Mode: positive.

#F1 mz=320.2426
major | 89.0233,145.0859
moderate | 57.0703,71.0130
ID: Composition C16H34NO5+; not identified further. Eluted at 5.0 min.
Peaks:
  m/z 145.0859 C7H13O3+
  m/z 89.0233 C3H5O3+
  m/z 71.0130 C3H3O2+
  m/z 57.0703 C4H9+

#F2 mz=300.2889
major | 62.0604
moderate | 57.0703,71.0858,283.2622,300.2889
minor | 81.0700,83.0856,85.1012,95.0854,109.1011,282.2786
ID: [M+H]+, C18H37NO2, CCCCCCCCCCCCCCCC(=O)NCCO, Palmitoylethanolamide [level 2] In shorthand, NAE 16:0. Branching and double-bond position are not determined by this spectrum. Compound class: Carboximidic acids and derivatives. Eluted at 5.0 min.
Peaks:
  m/z 300.2889 C18H38NO2+ precursor
  m/z 283.2622 C18H35O2+ (loss of NH3)
  m/z 282.2786 C18H36NO+ (loss of H2O)
  m/z 109.1011 C8H13+
  m/z 95.0854 C7H11+
  m/z 85.1012 C6H13+
  m/z 83.0856 C6H11+
  m/z 81.0700 C6H9+
  m/z 71.0858 C5H11+
  m/z 62.0604 C2H8NO+
  m/z 57.0703 C4H9+

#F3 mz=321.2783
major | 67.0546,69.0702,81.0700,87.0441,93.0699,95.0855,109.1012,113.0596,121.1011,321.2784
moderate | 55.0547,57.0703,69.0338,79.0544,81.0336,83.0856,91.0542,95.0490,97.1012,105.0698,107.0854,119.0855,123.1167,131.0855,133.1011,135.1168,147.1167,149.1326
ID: Composition C21H37O2+; not identified further. Eluted at 5.1 min.
Peaks:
  m/z 321.2784 C21H37O2+ precursor
  m/z 149.1326 C11H17+
  m/z 147.1167 C11H15+
  m/z 135.1168 C10H15+
  m/z 133.1011 C10H13+
  m/z 131.0855 C10H11+
  m/z 123.1167 C9H15+
  m/z 121.1011 C9H13+
  m/z 119.0855 C9H11+
  m/z 113.0596 C6H9O2+
  m/z 109.1012 C8H13+
  m/z 107.0854 C8H11+
  m/z 105.0698 C8H9+
  m/z 97.1012 C7H13+
  m/z 95.0855 C7H11+
  m/z 95.0490 C6H7O+
  m/z 93.0699 C7H9+
  m/z 91.0542 C7H7+
  m/z 87.0441 C4H7O2+
  m/z 83.0856 C6H11+
  m/z 81.0700 C6H9+
  m/z 81.0336 C5H5O+
  m/z 79.0544 C6H7+
  m/z 69.0702 C5H9+
  m/z 69.0338 C4H5O+
  m/z 67.0546 C5H7+
  m/z 57.0703 C4H9+
  m/z 55.0547 C4H7+

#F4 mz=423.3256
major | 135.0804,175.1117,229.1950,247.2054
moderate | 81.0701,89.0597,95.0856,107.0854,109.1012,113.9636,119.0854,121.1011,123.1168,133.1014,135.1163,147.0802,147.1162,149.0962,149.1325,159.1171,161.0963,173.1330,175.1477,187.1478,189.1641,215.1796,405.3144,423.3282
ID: Composition C29H43O2+; not identified further. Eluted at 5.1 min.
Peaks:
  m/z 423.3282 C29H43O2+ precursor
  m/z 405.3144 C29H41O+ (loss of H2O)
  m/z 247.2054 C17H27O+
  m/z 229.1950 C17H25+
  m/z 215.1796 C16H23+
  m/z 189.1641 C14H21+
  m/z 187.1478 C14H19+
  m/z 175.1477 C13H19+
  m/z 175.1117 C12H15O+
  m/z 173.1330 C13H17+
  m/z 161.0963 C11H13O+
  m/z 159.1171 C12H15+
  m/z 149.1325 C11H17+
  m/z 149.0962 C10H13O+
  m/z 147.1162 C11H15+
  m/z 147.0802 C10H11O+
  m/z 135.1163 C10H15+
  m/z 135.0804 C9H11O+
  m/z 133.1014 C10H13+
  m/z 123.1168 C9H15+
  m/z 121.1011 C9H13+
  m/z 119.0854 C9H11+
  m/z 109.1012 C8H13+
  m/z 107.0854 C8H11+
  m/z 95.0856 C7H11+
  m/z 81.0701 C6H9+

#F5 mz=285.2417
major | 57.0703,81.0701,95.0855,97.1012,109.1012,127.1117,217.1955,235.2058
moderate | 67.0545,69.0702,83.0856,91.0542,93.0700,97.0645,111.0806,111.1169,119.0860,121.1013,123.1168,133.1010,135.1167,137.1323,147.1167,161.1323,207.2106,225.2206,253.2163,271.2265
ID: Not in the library, but it fragments like Methyl 12-hydroxyoctadecanoate (CCCCCCC(O)CCCCCCCCCCC(=O)OC) offset by -30.0470 = -C2H6. That gives C17H32O3 ([M+H]+). The link is tentative. Eluted at 5.2 min.
Peaks:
  m/z 235.2058 C16H27O+ (loss of CH6O2)
  m/z 217.1955 C16H25+ (loss of CH8O3)
  m/z 147.1167 C11H15+
  m/z 137.1323 C10H17+
  m/z 135.1167 C10H15+
  m/z 133.1010 C10H13+
  m/z 123.1168 C9H15+
  m/z 121.1013 C9H13+
  m/z 119.0860 C9H11+
  m/z 111.1169 C8H15+
  m/z 111.0806 C7H11O+
  m/z 109.1012 C8H13+
  m/z 97.1012 C7H13+
  m/z 97.0645 C6H9O+
  m/z 95.0855 C7H11+
  m/z 93.0700 C7H9+
  m/z 91.0542 C7H7+
  m/z 83.0856 C6H11+
  m/z 81.0701 C6H9+
  m/z 69.0702 C5H9+
  m/z 67.0545 C5H7+
  m/z 57.0703 C4H9+

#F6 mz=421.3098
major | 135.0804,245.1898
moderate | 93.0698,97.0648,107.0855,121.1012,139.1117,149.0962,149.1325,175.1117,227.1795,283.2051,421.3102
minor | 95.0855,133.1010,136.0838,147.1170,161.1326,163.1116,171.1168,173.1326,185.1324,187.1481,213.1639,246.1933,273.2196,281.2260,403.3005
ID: Best ion formula, uncertain: C29H41O2+. Eluted at 5.2 min.
Peaks:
  m/z 421.3102 C29H41O2+ precursor
  m/z 283.2051 C20H27O+
  m/z 245.1898 C17H25O+
  m/z 227.1795 C17H23+
  m/z 175.1117 C12H15O+
  m/z 161.1326 C12H17+
  m/z 149.1325 C11H17+
  m/z 149.0962 C10H13O+
  m/z 139.1117 C9H15O+
  m/z 135.0804 C9H11O+
  m/z 133.1010 C10H13+
  m/z 121.1012 C9H13+
  m/z 107.0855 C8H11+
  m/z 97.0648 C6H9O+
  m/z 95.0855 C7H11+
  m/z 93.0698 C7H9+

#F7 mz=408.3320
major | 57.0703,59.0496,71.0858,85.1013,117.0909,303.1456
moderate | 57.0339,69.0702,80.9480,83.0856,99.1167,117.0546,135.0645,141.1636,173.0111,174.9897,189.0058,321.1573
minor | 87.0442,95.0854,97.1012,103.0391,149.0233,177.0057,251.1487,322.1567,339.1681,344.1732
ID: Ion C21H46NO6+, likely [M+NH4]+ of C21H42O6; structure open. Eluted at 5.2 min.
Peaks:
  m/z 251.1487 C11H23O6+
  m/z 141.1636 C10H21+
  m/z 135.0645 C5H11O4+
  m/z 117.0909 C6H13O2+
  m/z 117.0546 C5H9O3+
  m/z 103.0391 C4H7O3+
  m/z 99.1167 C7H15+
  m/z 95.0854 C7H11+
  m/z 87.0442 C4H7O2+
  m/z 85.1013 C6H13+
  m/z 83.0856 C6H11+
  m/z 71.0858 C5H11+
  m/z 69.0702 C5H9+
  m/z 59.0496 C3H7O+
  m/z 57.0703 C4H9+
  m/z 57.0339 C3H5O+

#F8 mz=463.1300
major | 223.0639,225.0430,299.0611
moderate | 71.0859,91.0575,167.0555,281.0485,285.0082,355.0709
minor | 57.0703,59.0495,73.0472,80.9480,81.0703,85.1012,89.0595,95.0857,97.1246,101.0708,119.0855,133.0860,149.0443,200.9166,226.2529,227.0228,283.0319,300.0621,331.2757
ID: Composition C23H22F3N2O3S+; not identified further. Eluted at 5.2 min.
Peaks:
  m/z 299.0611 C16H13NO3S+•
  m/z 285.0082 C12H6F3NO2S+•
  m/z 91.0575 C4H11S+
  m/z 71.0859 C5H11+
  m/z 57.0703 C4H9+

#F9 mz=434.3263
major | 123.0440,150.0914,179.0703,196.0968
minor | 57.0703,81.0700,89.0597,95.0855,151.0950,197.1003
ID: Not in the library, but it fragments like Tyr-C16:0 (CCCCCCCCCCCCCCCC(=O)NC(Cc1ccc(O)cc1)C(=O)O) offset by +14.0157 = +CH2. Formula C26H43NO4, [M+H]+. Probably one more CH2 (methylated form or homolog); the site is not known. Treat the relationship as a lead only. Eluted at 5.2 min.
Peaks:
  m/z 196.0968 C10H14NO3+
  m/z 179.0703 C10H11O3+
  m/z 150.0914 C9H12NO+
  m/z 123.0440 C7H7O2+
  m/z 95.0855 C7H11+
  m/z 81.0700 C6H9+

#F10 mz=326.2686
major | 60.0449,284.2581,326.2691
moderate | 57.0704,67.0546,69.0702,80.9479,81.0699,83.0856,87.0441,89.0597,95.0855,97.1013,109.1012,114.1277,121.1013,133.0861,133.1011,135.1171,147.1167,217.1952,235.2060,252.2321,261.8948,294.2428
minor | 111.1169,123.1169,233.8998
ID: Composition C19H36NO3+; not identified further. Eluted at 5.2 min.
Peaks:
  m/z 326.2691 C19H36NO3+ precursor
  m/z 294.2428 C18H32NO2+ (loss of CH4O)
  m/z 284.2581 C17H34NO2+ (loss of C2H2O)
  m/z 252.2321 C16H30NO+ (loss of C3H6O2)
  m/z 235.2060 C16H27O+ (loss of C3H9NO2)
  m/z 217.1952 C16H25+
  m/z 147.1167 C11H15+
  m/z 135.1171 C10H15+
  m/z 133.1011 C10H13+
  m/z 123.1169 C9H15+
  m/z 121.1013 C9H13+
  m/z 114.1277 C7H16N+
  m/z 111.1169 C8H15+
  m/z 109.1012 C8H13+
  m/z 97.1013 C7H13+
  m/z 95.0855 C7H11+
  m/z 87.0441 C4H7O2+
  m/z 83.0856 C6H11+
  m/z 81.0699 C6H9+
  m/z 69.0702 C5H9+
  m/z 67.0546 C5H7+
  m/z 60.0449 C2H6NO+
  m/z 57.0704 C4H9+

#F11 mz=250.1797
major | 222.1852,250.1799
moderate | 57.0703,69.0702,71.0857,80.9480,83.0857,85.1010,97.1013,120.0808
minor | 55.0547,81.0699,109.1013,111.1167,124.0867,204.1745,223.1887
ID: Ion C15H24NO2+, likely [M+H]+ of C15H23NO2; structure open. Class: Pyridines and derivatives. Eluted at 5.3 min.
Candidates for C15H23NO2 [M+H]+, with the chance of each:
  5-nonylpyridine-2-carboxylic acid, CCCCCCCCCc1ccc(C(=O)O)nc1 0.17
  something else 0.83
Peaks:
  m/z 250.1799 C15H24NO2+ precursor
  m/z 222.1852 C14H24NO+ (loss of CO)
  m/z 204.1745 C14H22N+ (loss of CH2O2)
  m/z 120.0808 C8H10N+
  m/z 97.1013 C7H13+
  m/z 85.1010 C6H13+
  m/z 83.0857 C6H11+
  m/z 81.0699 C6H9+
  m/z 71.0857 C5H11+
  m/z 69.0702 C5H9+
  m/z 57.0703 C4H9+
  m/z 55.0547 C4H7+

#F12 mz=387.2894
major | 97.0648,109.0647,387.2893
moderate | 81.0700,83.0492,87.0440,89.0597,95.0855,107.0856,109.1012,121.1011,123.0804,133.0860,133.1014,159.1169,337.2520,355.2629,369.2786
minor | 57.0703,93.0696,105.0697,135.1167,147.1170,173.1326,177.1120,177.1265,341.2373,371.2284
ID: Ion C25H39O3+, likely [M+H]+ of C25H38O3; structure open. Class: Steroids and steroid derivatives. Eluted at 5.3 min.
Candidates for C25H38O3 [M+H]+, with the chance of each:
  COC(=O)CCC(C)C1CCC2C3CCC4=CC(=O)CCC4(C)C3CCC12C 0.13
  CC(CCC(=O)O)C1CCC2C1(C)CCC1C3(C)CCC(=O)C=C3CCC12C 0.04
  something else 0.83
Peaks:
  m/z 387.2893 C25H39O3+ precursor
  m/z 369.2786 C25H37O2+ (loss of H2O)
  m/z 355.2629 C24H35O2+ (loss of CH4O)
  m/z 337.2520 C24H33O+ (loss of CH6O2)
  m/z 159.1169 C12H15+
  m/z 135.1167 C10H15+
  m/z 133.1014 C10H13+
  m/z 123.0804 C8H11O+
  m/z 121.1011 C9H13+
  m/z 109.1012 C8H13+
  m/z 109.0647 C7H9O+
  m/z 107.0856 C8H11+
  m/z 97.0648 C6H9O+
  m/z 95.0855 C7H11+
  m/z 93.0696 C7H9+
  m/z 87.0440 C4H7O2+
  m/z 83.0492 C5H7O+
  m/z 81.0700 C6H9+

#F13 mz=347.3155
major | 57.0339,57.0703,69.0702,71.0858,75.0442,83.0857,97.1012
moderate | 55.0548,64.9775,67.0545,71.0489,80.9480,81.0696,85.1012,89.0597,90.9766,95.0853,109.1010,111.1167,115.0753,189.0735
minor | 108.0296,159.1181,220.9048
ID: Ion C20H43O4+, likely [M+H]+ of C20H42O4; structure open. Eluted at 5.3 min.
Candidates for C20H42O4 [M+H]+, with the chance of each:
  3-(2-hydroxyheptadecoxy)propane-1,2-diol, CCCCCCCCCCCCCCCC(O)COCC(O)CO 0.05
  1-O-(2R-methoxy-hexadecyl)-glycerol, CCCCCCCCCCCCCCC(COCC(O)CO)OC 0.05
  something else 0.90
Peaks:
  m/z 115.0753 C6H11O2+
  m/z 111.1167 C8H15+
  m/z 109.1010 C8H13+
  m/z 97.1012 C7H13+
  m/z 95.0853 C7H11+
  m/z 85.1012 C6H13+
  m/z 83.0857 C6H11+
  m/z 81.0696 C6H9+
  m/z 75.0442 C3H7O2+
  m/z 71.0858 C5H11+
  m/z 71.0489 C4H7O+
  m/z 69.0702 C5H9+
  m/z 67.0545 C5H7+
  m/z 57.0703 C4H9+
  m/z 57.0339 C3H5O+
  m/z 55.0548 C4H7+

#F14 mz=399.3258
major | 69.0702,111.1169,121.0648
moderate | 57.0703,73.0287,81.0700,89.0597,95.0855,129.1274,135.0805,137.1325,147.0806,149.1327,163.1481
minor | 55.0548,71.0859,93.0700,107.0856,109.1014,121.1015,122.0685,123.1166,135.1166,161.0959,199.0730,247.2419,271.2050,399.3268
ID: Ion C27H43O2+, likely [M+H]+ of C27H42O2; structure open. Class: Steroids and steroid derivatives. Eluted at 5.4 min.
Candidates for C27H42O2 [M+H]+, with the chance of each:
  CC(C)CCCC(C)(O)C1CCC2C3CCC4=CC(=O)C=CC4(C)C3CCC21C 0.17
  25-hydroxycholest-1,4-dien-3-one, CC(CCCC(C)(C)O)C1CCC2C3CCC4=CC(=O)C=CC4(C)C3CCC12C 0.06
  something else 0.77
Peaks:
  m/z 399.3268 C27H43O2+ precursor
  m/z 271.2050 C19H27O+
  m/z 163.1481 C12H19+
  m/z 161.0959 C11H13O+
  m/z 149.1327 C11H17+
  m/z 147.0806 C10H11O+
  m/z 137.1325 C10H17+
  m/z 135.1166 C10H15+
  m/z 135.0805 C9H11O+
  m/z 129.1274 C8H17O+
  m/z 121.0648 C8H9O+
  m/z 111.1169 C8H15+
  m/z 109.1014 C8H13+
  m/z 95.0855 C7H11+
  m/z 81.0700 C6H9+
  m/z 73.0287 C3H5O2+
  m/z 69.0702 C5H9+
  m/z 57.0703 C4H9+

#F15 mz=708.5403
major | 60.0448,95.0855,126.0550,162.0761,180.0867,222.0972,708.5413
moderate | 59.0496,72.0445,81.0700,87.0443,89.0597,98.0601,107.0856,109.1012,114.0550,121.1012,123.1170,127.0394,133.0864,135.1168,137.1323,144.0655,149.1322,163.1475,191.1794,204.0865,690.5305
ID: C41H73NO8, [M+H]+: Bacteriohopanetetrol carbapseudopentose ether or an isomer (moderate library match). CC(CCC(O)C(O)C(O)COC1C(N)C(O)C(O)C1(O)CO)C1CCC2(C)C1CCC1(C)C2CCC2C3(C)CCCC(C)(C)C3CCC21C. Class: Prenol lipids. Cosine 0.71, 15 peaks. Eluted at 5.5 min.
Peaks:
  m/z 708.5413 C41H74NO8+ precursor
  m/z 690.5305 C41H72NO7+ (loss of H2O)
  m/z 222.0972 C8H16NO6+
  m/z 204.0865 C8H14NO5+
  m/z 191.1794 C14H23+
  m/z 180.0867 C6H14NO5+
  m/z 163.1475 C12H19+
  m/z 162.0761 C6H12NO4+
  m/z 149.1322 C11H17+
  m/z 144.0655 C6H10NO3+
  m/z 137.1323 C10H17+
  m/z 126.0550 C6H8NO2+
  m/z 123.1170 C9H15+
  m/z 109.1012 C8H13+
  m/z 95.0855 C7H11+
  m/z 81.0700 C6H9+

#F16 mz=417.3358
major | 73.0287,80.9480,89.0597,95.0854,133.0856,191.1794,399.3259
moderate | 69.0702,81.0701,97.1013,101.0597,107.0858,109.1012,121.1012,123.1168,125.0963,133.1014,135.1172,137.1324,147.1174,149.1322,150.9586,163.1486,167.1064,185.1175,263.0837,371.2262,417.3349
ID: Composition C27H45O3+; not identified further. Class: Prenol lipids. Eluted at 5.7 min.
Peaks:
  m/z 417.3349 C27H45O3+ precursor
  m/z 399.3259 C27H43O2+ (loss of H2O)
  m/z 191.1794 C14H23+
  m/z 185.1175 C10H17O3+
  m/z 167.1064 C10H15O2+
  m/z 163.1486 C12H19+
  m/z 149.1322 C11H17+
  m/z 147.1174 C11H15+
  m/z 137.1324 C10H17+
  m/z 135.1172 C10H15+
  m/z 133.1014 C10H13+
  m/z 125.0963 C8H13O+
  m/z 123.1168 C9H15+
  m/z 121.1012 C9H13+
  m/z 109.1012 C8H13+
  m/z 107.0858 C8H11+
  m/z 101.0597 C5H9O2+
  m/z 97.1013 C7H13+
  m/z 95.0854 C7H11+
  m/z 81.0701 C6H9+
  m/z 73.0287 C3H5O2+
  m/z 69.0702 C5H9+

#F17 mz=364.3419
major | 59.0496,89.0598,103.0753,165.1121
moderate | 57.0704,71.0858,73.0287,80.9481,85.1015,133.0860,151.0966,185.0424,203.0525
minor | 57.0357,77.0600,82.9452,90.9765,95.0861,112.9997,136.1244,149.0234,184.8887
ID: Ion C20H46NO4+, likely [M+NH4]+ of C20H42O4; structure open. Class: Organooxygen compounds. Eluted at 5.7 min.
Candidates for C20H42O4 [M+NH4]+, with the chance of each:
  1-[2-[2-(2-methoxyethoxy)ethoxy]ethoxy]tridecane, CCCCCCCCCCCCCOCCOCCOCCOC 0.49
  CCCCCCCCCCCC(C)OCCOCCOCCOC (in silico) 0.04
  something else 0.47
Peaks:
  m/z 165.1121 C7H17O4+
  m/z 151.0966 C6H15O4+
  m/z 103.0753 C5H11O2+
  m/z 85.1015 C6H13+
  m/z 73.0287 C3H5O2+
  m/z 71.0858 C5H11+
  m/z 59.0496 C3H7O+
  m/z 57.0704 C4H9+

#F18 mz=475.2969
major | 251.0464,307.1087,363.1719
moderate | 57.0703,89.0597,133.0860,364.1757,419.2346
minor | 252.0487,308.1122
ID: Ion C28H44O4P+, likely [M+H]+ of C28H43O4P; structure open. Eluted at 6.0 min.
Candidates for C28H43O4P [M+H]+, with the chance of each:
  bis(2,4-ditert-butylphenyl) hydrogen phosphate, CC(C)(C)c1ccc(OP(=O)(O)Oc2ccc(C(C)(C)C)cc2C(C)(C)C)c(C(C)(C)C)c1 0.49
  bis(3,5-ditert-butylphenyl) hydrogen phosphate, CC(C)(C)c1cc(OP(=O)(O)Oc2cc(C(C)(C)C)cc(C(C)(C)C)c2)cc(C(C)(C)C)c1 0.04
  CC(C)(C)CC(C)(C)c1ccc(OP(=O)(O)Oc2ccc(C(C)(C)CC(C)(C)C)cc2)cc1 0.04
  bis(2,6-ditert-butylphenyl) hydrogen phosphate, CC(C)(C)c1cccc(C(C)(C)C)c1OP(=O)(O)Oc1c(C(C)(C)C)cccc1C(C)(C)C 0.03
  something else 0.40
Peaks:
  m/z 419.2346 C24H36O4P+ (loss of C4H8)
  m/z 363.1719 C20H28O4P+
  m/z 307.1087 C16H20O4P+
  m/z 251.0464 C12H12O4P+
  m/z 57.0703 C4H9+

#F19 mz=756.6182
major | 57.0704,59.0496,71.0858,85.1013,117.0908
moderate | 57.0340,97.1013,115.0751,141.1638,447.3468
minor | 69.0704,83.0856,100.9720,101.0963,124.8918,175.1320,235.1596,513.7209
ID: Ion C40H86NO11+, likely [M+NH4]+ of C40H82O11; structure open. Class: Organooxygen compounds. Eluted at 6.3 min.
Candidates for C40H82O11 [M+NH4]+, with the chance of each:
  CCCCCCCCCCOCC(C)OCC(C)OCC(C)OCC(C)OCC(C)OCC(C)OCC(C)OCC(C)OCC(C)OCC(C)O (in silico) 0.15
  CCCCCCCCCCOC(C)COC(C)COC(C)COC(C)COC(C)COC(C)COC(C)COC(C)COC(C)COC(C)CO 0.11
  CCCCCCCCCCCCCCOCC(C)OCC(C)OCC(C)OCC(C)OCC(C)OCC(C)OCCOCCOCCOCCO 0.04
  something else 0.70
Peaks:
  m/z 141.1638 C10H21+
  m/z 117.0908 C6H13O2+
  m/z 115.0751 C6H11O2+
  m/z 101.0963 C6H13O+
  m/z 97.1013 C7H13+
  m/z 85.1013 C6H13+
  m/z 71.0858 C5H11+
  m/z 69.0704 C5H9+
  m/z 59.0496 C3H7O+
  m/z 57.0704 C4H9+
  m/z 57.0340 C3H5O+

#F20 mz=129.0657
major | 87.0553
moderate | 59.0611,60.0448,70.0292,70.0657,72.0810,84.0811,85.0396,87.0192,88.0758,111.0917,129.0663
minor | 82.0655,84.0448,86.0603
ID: Composition C5H9N2O2+; not identified further. Eluted at 6.4 min.
Peaks:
  m/z 129.0663 C5H9N2O2+ precursor
  m/z 87.0553 C3H7N2O+ (loss of C2H2O)
  m/z 87.0192 C2H3N2O2+ (loss of C3H6)
  m/z 85.0396 C3H5N2O+ (loss of C2H4O)
  m/z 84.0448 C4H6NO+ (loss of CH3NO)
  m/z 70.0657 C4H8N+ (loss of CHNO2)
  m/z 70.0292 C3H4NO+ (loss of C2H5NO)
  m/z 60.0448 C2H6NO+ (loss of C3H3NO)
  m/z 59.0611 C2H7N2+ (loss of C3H2O2)

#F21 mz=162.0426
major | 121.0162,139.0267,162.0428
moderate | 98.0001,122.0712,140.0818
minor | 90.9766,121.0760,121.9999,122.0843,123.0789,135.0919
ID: Ion C6H9KN3+, likely [M+K]+ of C6H9N3; structure open. Class: Diazines. Another ion of the same compound would help confirm this. Eluted at 6.7 min.
Peaks:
  m/z 162.0428 C6H9KN3+ precursor
  m/z 122.0712 C6H8N3+ (loss of HK)
  m/z 121.0162 C4H6KN2+ (loss of C2H3N)

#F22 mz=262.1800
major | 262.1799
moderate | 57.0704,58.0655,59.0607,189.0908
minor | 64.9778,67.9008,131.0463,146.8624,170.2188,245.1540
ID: Composition C16H24NO2+; not identified further. Eluted at 7.6 min.
Peaks:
  m/z 262.1799 C16H24NO2+ precursor
  m/z 245.1540 C16H21O2+ (loss of NH3)
  m/z 189.0908 C12H13O2+ (loss of C4H11N)
  m/z 58.0655 C3H8N+
  m/z 57.0704 C4H9+

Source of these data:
Source given for the study: environmental samples
Mass spectrometer: Q Exactive
Preparation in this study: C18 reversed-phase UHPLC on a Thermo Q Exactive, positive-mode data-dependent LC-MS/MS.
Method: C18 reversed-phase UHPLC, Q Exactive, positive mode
Project: EMP 500 Metabolomics
